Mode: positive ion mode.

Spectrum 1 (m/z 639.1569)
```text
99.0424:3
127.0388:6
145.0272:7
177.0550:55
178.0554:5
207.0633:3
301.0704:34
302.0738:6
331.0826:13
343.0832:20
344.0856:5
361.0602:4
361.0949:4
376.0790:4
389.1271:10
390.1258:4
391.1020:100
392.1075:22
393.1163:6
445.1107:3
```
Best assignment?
Unknown. Retention 4.8 min.

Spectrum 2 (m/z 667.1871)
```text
389.0865:12 "C19H17O9+"
404.1101:9
419.1340:100 "C21H23O9+"
420.1377:28
421.1397:4
```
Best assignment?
C30H35O17+; most likely C30H34O17 as [M+H]+. No structure assigned. Class: Flavonoids. Confidence 0.98. Retention 5.0 min.

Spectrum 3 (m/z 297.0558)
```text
81.0452:4 "C4H5N2+"
109.0758:14 "C6H9N2+"
141.0697:6 "C11H9+"
158.9759:100 "C7H5Cl2+"
159.9799:6
160.9728:47
164.0378:3
172.9919:17 "C8H7Cl2+"
174.9891:9
176.0382:22 "C11H9Cl+•"
178.0344:5
200.9869:11 "C9H7Cl2O+ (C5H8N2 lost)"
202.9843:6
255.0091:20 "C11H9Cl2N2O+ (C3H6 lost)"
257.0067:10
284.0678:5
297.0552:26 "C14H15Cl2N2O+ precursor"
```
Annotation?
Neutral formula C14H14Cl2N2O ([M+H]+); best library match imazalil, SMILES C=CCOC(Cn1ccnc1)c1ccc(Cl)cc1Cl. Class: Benzenoids / Benzene and substituted derivatives. Retention 5.0 min.

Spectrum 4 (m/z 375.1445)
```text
150.0309:14 "C8H6O3+•"
163.0751:5 "C10H11O2+"
178.0267:8
191.0704:23 "C11H11O3+"
196.0363:29 "C9H8O5+•"
197.0428:3
211.0602:100 "C10H11O5+"
212.0628:10
214.0460:3
375.1440:6 "C20H23O7+ precursor"
```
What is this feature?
Level 3: related to the [M+H]+ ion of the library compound, COc1ccc(C=CC(=O)c2ccc(OC)cc2OC)c(OC)c1, with +CH2O2 (+46.0055 Da). Formula C20H22O7, [M+H]+. Treat the relationship as a lead only. Retention 5.1 min.

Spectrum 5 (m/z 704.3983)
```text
86.0967:32 "C5H12N+"
205.0978:23 "C11H13N2O2+"
221.1287:43 "C12H17N2O2+"
249.1241:35 "C13H17N2O3+"
256.1295:26
284.1981:25
306.1449:100
318.1816:50 "C17H24N3O3+"
389.1834:22 "C21H27NO6+•"
391.2356:31
407.1934:27
419.2276:32
478.2286:29 "C22H32N5O7+"
492.2816:22 "C24H38N5O6+"
502.2667:25
555.2925:29
563.3211:22
573.3029:51
591.3154:48
668.3754:24 "C34H50N7O7+ (2 H2O lost)"
686.3875:40 "C34H52N7O8+ (H2O lost)"
704.4011:29 "C34H54N7O9+ precursor"
```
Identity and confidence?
C34H54N7O9+; most likely C34H53N7O9 as [M+H]+. No structure assigned. Class: Carboxylic acids and derivatives. Confidence 0.99. Retention 5.2 min.

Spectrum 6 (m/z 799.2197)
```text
381.0577:10 "C18H14NaO8+"
396.0807:11 "C19H17NaO8+•"
411.1053:100 "C20H20NaO8+"
412.1097:19
413.1181:6 "C29H17O3+"
```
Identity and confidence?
Composition C40H40NaO16+; not identified further. Class: Flavonoids. Confidence 0.98. Retention 5.3 min.

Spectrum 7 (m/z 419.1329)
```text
343.0812:4
371.0759:12 "C19H15O8+ (C2H8O lost)"
374.0627:4
389.0871:100 "C19H17O9+ (C2H6 lost)"
390.0901:24
391.0929:4
403.1010:4 "C20H19O9+ (CH4 lost)"
404.1103:16 "C20H20O9+•"
405.1149:4
419.1339:25 "C21H23O9+ precursor"
```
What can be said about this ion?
Composition C21H23O9+; not identified further. Class: Flavonoids. Confidence 1.00. Retention 5.3 min.

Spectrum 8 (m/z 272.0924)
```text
186.0591:3
201.0796:7
214.0501:13 "C12H8NO3+ (C3H6O lost)"
229.0734:22 "C13H11NO3+•"
230.0750:4
244.0932:4
257.0680:100 "C14H11NO4+•"
258.0722:10
272.0918:87 "C15H14NO4+ precursor"
```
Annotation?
C15H14NO4+; most likely C15H13NO4 as [M+H]+. No structure assigned. Confidence 0.97. Retention 5.6 min.

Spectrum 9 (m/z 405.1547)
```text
183.0289:11 "C8H7O5+"
191.0710:6 "C11H11O3+"
208.0360:6
211.0233:30 "C9H7O6+"
212.0278:3
226.0473:39 "C10H10O6+•"
227.0514:4
241.0706:100 "C11H13O6+"
242.0736:11
327.0871:8 "C18H15O6+ (C3H10O2 lost)"
330.0745:3
341.1032:4
345.0972:5 "C18H17O7+ (C3H8O lost)"
355.0806:8
357.0976:3
369.0973:9
370.1037:7
373.0926:47
374.0953:10
387.1074:13
388.1142:6
403.1396:27
```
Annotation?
C21H25O8+; most likely C21H24O8 as [M+H]+. No structure assigned. Confidence 0.96. Retention 5.7 min.
Structure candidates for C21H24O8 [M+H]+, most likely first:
- 0.31 Citromitin, COc1ccc(C2CC(=O)c3c(OC)c(OC)c(OC)c(OC)c3O2)cc1OC
- 0.05 COc1c(C)cc(C2CC(=O)c3c(OC)c(OC)c(OC)c(OC)c3O2)cc1O
- 0.05 COc1ccc(C=CC(=O)c2c(O)c(OC)c(OC)c(OC)c2OC)cc1OC
- 0.59 not listed

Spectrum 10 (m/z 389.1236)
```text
285.0753:7 "C16H13O5+"
299.0904:4 "C17H15O5+ (C3H6O3 lost)"
313.0706:38 "C17H13O6+ (C3H8O2 lost)"
314.0752:8
316.0588:3
327.0873:5 "C18H15O6+ (C2H6O2 lost)"
328.0933:18 "C18H16O6+•"
329.0989:4
331.0813:99 "C17H15O7+ (C3H6O lost)"
332.0850:18
341.0657:18 "C18H13O7+ (C2H8O lost)"
342.0708:6
343.0806:4 "C18H15O7+ (C2H6O lost)"
355.0819:9 "C19H15O7+ (CH6O lost)"
356.0891:67 "C19H16O7+•"
357.0925:12
359.0759:22 "C18H15O8+ (C2H6 lost)"
360.0797:5
373.0923:12 "C19H17O8+ (CH4 lost)"
374.0989:29 "C19H18O8+•"
375.1025:5
389.1235:100 "C20H21O8+ precursor"
```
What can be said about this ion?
[M+H]+ of C20H20O8. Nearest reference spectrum Artemetin, COc1ccc(-c2oc3cc(OC)c(OC)c(O)c3c(=O)c2OC)cc1OC; the fit is partial, so an isomer is as likely. Retention 5.8 min.

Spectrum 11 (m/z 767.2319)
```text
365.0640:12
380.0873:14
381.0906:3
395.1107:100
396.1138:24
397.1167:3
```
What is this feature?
Composition C40H40NaO14+; not identified further. Class: Flavonoids. Confidence 1.00. Retention 6.1 min.

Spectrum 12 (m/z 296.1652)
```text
103.0549:28 "C8H7+"
105.0704:24 "C8H9+"
106.0745:5
131.0488:72 "C9H7O+"
132.0512:4
135.0806:100 "C9H11O+"
136.0836:8
166.1202:4
188.1087:3
```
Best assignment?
Composition C19H22NO2+; not identified further. Class: Cinnamic acids and derivatives. Confidence 1.00. Retention 6.1 min.

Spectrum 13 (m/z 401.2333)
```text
119.0856:19 "C9H11+"
131.0859:32 "C10H11+"
133.1019:39 "C10H13+"
145.1010:16 "C11H13+"
147.1156:46
159.1150:28
171.1179:15
173.1319:49 "C13H17+"
187.1099:22
211.1486:23 "C16H19+"
249.1598:14
255.2090:34
281.2270:40 "C21H29+"
285.1460:17
291.2086:16
309.2216:27 "C22H29O+ (C2H4O4 lost)"
327.2319:95 "C22H31O2+ (C2H2O3 lost)"
328.2375:30
337.2164:56 "C23H29O2+ (CH2O2 + H2O lost)"
355.2269:100 "C23H31O3+ (CH2O2 lost)"
356.2287:22
373.0905:40
```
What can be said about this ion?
Composition C24H33O5+; not identified further. Confidence 1.00. Retention 6.2 min.
Structure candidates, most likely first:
- 0.09 CC(C)C1=CC23CCC4C(C)(C(=O)O)CCCC4(C)C2CC1C1C(=O)OC(=O)C13 as [M+H]+
- 0.09 CC(C)C1=CC23CCC4C(C)(C(=O)O)CCCC4(C)C2CC1C(C(=O)O)C3C(=O)O as [M+H-H2O]+
- 0.82 not listed

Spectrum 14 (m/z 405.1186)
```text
329.0654:7 "C17H13O7+ (C3H8O2 lost)"
332.0527:17 "C16H12O8+•"
347.0762:75 "C17H15O8+ (C3H6O lost)"
348.0797:14
354.0730:3
357.0608:44 "C18H13O8+ (C2H8O lost)"
358.0649:10
361.0923:3
372.0844:8
373.0921:10 "C19H17O8+ (CH4O lost)"
375.0716:100 "C18H15O9+ (C2H6 lost)"
376.0751:22
377.0780:4
389.0861:8 "C19H17O9+ (CH4 lost)"
390.0945:22 "C19H18O9+•"
391.0983:5
405.1181:82 "C20H21O9+ precursor"
```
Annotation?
C20H21O9+; most likely C20H20O9 as [M+H]+. No structure assigned. Class: Flavonoids. Confidence 0.98. Retention 6.2 min.

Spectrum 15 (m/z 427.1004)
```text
367.0775:6 "C18H16NaO7+ (C2H4O2 lost)"
395.0740:100 "C19H16NaO8+ (CH4O lost)"
396.0792:19
410.0938:23
425.1207:25
```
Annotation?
C20H20NaO9+; most likely C20H20O9 as [M+Na]+. No structure assigned. Class: Flavonoids. This ion alone may not settle the call. Confidence 0.93. Retention 6.3 min.

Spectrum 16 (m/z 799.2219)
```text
381.0587:6
396.0818:10 "C19H17NaO8+•"
411.1054:100
412.1090:25
413.1115:4
```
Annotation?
Composition C40H40NaO16+; not identified further. Class: Flavonoids. Confidence 0.98. Retention 6.4 min.

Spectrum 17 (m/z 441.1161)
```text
379.0327:4
389.0828:9 "C17H18NaO9+ (C4H4 lost)"
402.0590:6
403.1045:4
411.0686:100 "C19H16NaO9+ (C2H6 lost)"
412.0706:23
417.0690:14
419.1271:7
419.1610:5
425.0760:5
426.0899:23
427.0954:6
441.1168:44 "C21H22NaO9+ precursor"
```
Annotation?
C21H22NaO9+; most likely C21H22O9 as [M+Na]+. No structure assigned. Class: Flavonoids. Confidence 0.94. Retention 6.5 min.
Structure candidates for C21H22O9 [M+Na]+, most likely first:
- 0.16 Natsudaidain, COc1ccc(-c2oc3c(OC)c(OC)c(OC)c(OC)c3c(=O)c2O)cc1OC
- 0.04 Gardenin A, COc1cc(-c2cc(=O)c3c(O)c(OC)c(OC)c(OC)c3o2)cc(OC)c1OC
- 0.04 COc1ccc(-c2oc3c(OC)c(OC)c(OC)c(O)c3c(=O)c2OC)cc1OC
- 0.76 not listed

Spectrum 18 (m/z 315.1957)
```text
129.0687:5
131.0805:6
143.0868:4
145.0623:7
147.0815:10
147.1201:3
149.0595:4
157.0642:11 "C11H9O+"
159.1144:4
171.0797:17 "C12H11O+"
171.1152:3
172.0807:4
187.1118:100 "C13H15O+"
188.1144:9
199.1112:17 "C14H15O+"
209.1308:10
213.1271:17 "C15H17O+"
227.1457:10
251.1767:3
270.1940:3
315.1936:12 "C20H27O3+ precursor"
```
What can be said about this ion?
C20H26O3, seen as [M+H]+. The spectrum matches 1,4a-dimethyl-9-oxo-7-propan-2-yl-3,4,10,10a-tetrahydro-2H-phenanthrene-1-carboxylic acid, CC(C)c1ccc2c(c1)C(=O)CC1C(C)(C(=O)O)CCCC21C (MSI level 2). Compound class: Prenol lipids. Retention 6.8 min.

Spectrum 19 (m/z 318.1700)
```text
123.0444:28 "C7H7O2+"
149.0231:100 "C8H5O3+"
150.0259:11
167.0303:15
177.0432:12
194.0455:90 "C9H8NO4+"
195.0481:5
```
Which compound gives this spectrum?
Composition C18H24NO4+; not identified further. Confidence 1.00. Retention 7.0 min.

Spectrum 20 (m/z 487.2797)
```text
83.0888:4
95.0844:5
97.1008:7 "C7H13+"
109.1019:8 "C8H13+"
111.0814:4
121.1018:8 "C9H13+"
135.1153:12
143.0872:4
148.9975:100 "C2H7NaO4P+"
149.9993:6
223.0358:5
229.1253:4
265.2486:5
339.2900:90 "C21H39O3+"
340.2917:22
361.2689:5
379.2797:6
487.2797:45 "C23H45NaO7P+ precursor"
```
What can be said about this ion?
C23H45NaO7P+; most likely C23H45O7P as [M+Na]+. No structure assigned. Class: Glycerophospholipids. Confidence 0.95. Retention 7.8 min.
Structure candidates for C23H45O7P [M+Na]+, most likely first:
- 0.45 CCCCCCCCC=CCCCCCCCC(=O)OCC(O)COP(=O)(O)OCC
- 0.25 CCCCCCCCC=CCCCCCCCC(=O)OCC(O)COP(=O)(OC)OC
- 0.30 not listed

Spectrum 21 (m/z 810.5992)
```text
86.0968:6
146.9810:93 "C2H5NaO4P+"
184.0737:44
467.2552:5
526.3315:3
605.5516:35 "C39H73O4+"
606.5524:12
607.5597:3
627.5320:58
628.5376:25
629.5379:5
751.5256:62 "C41H77NaO8P+ (C3H9N lost)"
752.5272:28
753.5327:9
810.6009:100 "C44H86NNaO8P+ precursor"
```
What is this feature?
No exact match. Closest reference: PC 34:1 ([M+Na]+ 782.5670), shifted by +28.0313 (+C2H4). Likely C44H86NO8P, observed as [M+Na]+. Reads as C2H4 more (chain two carbons longer, or two methyls). Treat the relationship as a lead only. Retention 13.2 min.

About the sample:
Source given for the study: food metagenome
MS platform: maXis
Run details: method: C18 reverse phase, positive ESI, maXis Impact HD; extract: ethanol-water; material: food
Project: GFOP - Food - Plate1-26;28
